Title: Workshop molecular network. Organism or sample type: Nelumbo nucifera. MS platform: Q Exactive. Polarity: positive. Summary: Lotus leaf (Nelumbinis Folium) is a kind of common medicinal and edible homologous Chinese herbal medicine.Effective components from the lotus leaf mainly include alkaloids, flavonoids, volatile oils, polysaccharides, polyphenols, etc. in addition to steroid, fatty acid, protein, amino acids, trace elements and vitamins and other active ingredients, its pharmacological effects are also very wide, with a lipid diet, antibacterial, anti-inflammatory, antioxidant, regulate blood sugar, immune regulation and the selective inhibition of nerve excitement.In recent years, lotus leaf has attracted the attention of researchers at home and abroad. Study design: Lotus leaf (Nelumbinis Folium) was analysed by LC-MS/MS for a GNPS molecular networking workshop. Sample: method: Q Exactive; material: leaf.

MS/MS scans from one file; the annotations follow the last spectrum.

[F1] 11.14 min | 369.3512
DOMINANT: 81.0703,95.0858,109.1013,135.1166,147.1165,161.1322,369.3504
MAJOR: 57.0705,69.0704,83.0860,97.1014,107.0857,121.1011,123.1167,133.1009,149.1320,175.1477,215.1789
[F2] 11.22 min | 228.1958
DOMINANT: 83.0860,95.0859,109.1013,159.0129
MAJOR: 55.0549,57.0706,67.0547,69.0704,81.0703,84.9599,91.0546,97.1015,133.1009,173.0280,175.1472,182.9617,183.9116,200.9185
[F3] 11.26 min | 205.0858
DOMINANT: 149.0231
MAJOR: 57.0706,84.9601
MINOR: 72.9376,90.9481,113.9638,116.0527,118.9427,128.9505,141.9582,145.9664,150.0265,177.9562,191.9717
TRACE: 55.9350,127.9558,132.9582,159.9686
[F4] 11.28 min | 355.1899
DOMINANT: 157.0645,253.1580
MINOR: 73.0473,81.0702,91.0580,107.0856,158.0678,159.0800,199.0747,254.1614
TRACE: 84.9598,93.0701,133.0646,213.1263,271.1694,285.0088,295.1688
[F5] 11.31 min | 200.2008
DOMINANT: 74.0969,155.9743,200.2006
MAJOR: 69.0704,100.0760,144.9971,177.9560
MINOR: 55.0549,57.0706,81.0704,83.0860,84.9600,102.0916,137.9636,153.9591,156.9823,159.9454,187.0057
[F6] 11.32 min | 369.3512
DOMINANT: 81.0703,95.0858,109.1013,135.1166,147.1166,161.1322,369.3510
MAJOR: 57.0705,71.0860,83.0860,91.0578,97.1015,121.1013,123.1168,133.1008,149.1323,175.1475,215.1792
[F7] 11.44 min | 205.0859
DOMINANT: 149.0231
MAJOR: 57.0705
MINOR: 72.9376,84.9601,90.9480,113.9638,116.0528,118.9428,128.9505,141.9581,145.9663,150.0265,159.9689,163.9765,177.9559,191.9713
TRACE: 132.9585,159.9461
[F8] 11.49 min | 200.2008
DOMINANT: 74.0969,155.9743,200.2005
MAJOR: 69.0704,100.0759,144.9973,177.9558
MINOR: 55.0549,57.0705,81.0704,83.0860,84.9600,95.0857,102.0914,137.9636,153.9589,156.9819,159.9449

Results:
F1 (369.3512): Ion formula C27H45+; adduct and structure open. Class: Steroids and steroid derivatives. Confidence 1.00.
F2 (228.1958): Ion formula C13H26NO2+; adduct and structure open. Confidence 1.00.
F3 (205.0858): Ion formula C12H13O3+; adduct and structure open. Confidence 0.97.
Possible structures (probability): 0.25 Monobutyl phthalate, CCCCOC(=O)c1ccccc1C(=O)O as [M+H-H2O]+; 0.03 3-ethyl-2,3-dihydrofuro[2,3-h][1,4]benzodioxine, CCC1COc2c(ccc3occc23)O1 as [M+H]+; 0.72 something else
F4 (355.1899): Ion C22H27O4+, likely [M+H]+ of C22H26O4; structure open. Class: Steroids and steroid derivatives.
Possible structures for C22H26O4 [M+H]+ (probability): 0.37 CC(=O)Oc1ccc2c(c1)CCC1C2=CCC2(C)C(OC(C)=O)CCC12; 0.63 something else
F5 (200.2008): Ion formula C12H26NO+; adduct and structure open.
F6 (369.3512): Ion formula C27H45+; adduct and structure open. Class: Steroids and steroid derivatives. Confidence 1.00.
F7 (205.0859): Ion formula C12H13O3+; adduct and structure open. Confidence 0.95.
Possible structures (probability): 0.25 Monobutyl phthalate, CCCCOC(=O)c1ccccc1C(=O)O as [M+H-H2O]+; 0.05 3-ethyl-2,3-dihydrofuro[2,3-h][1,4]benzodioxine, CCC1COc2c(ccc3occc23)O1 as [M+H]+; 0.70 something else
F8 (200.2008): Ion formula C12H26NO+; adduct and structure open.
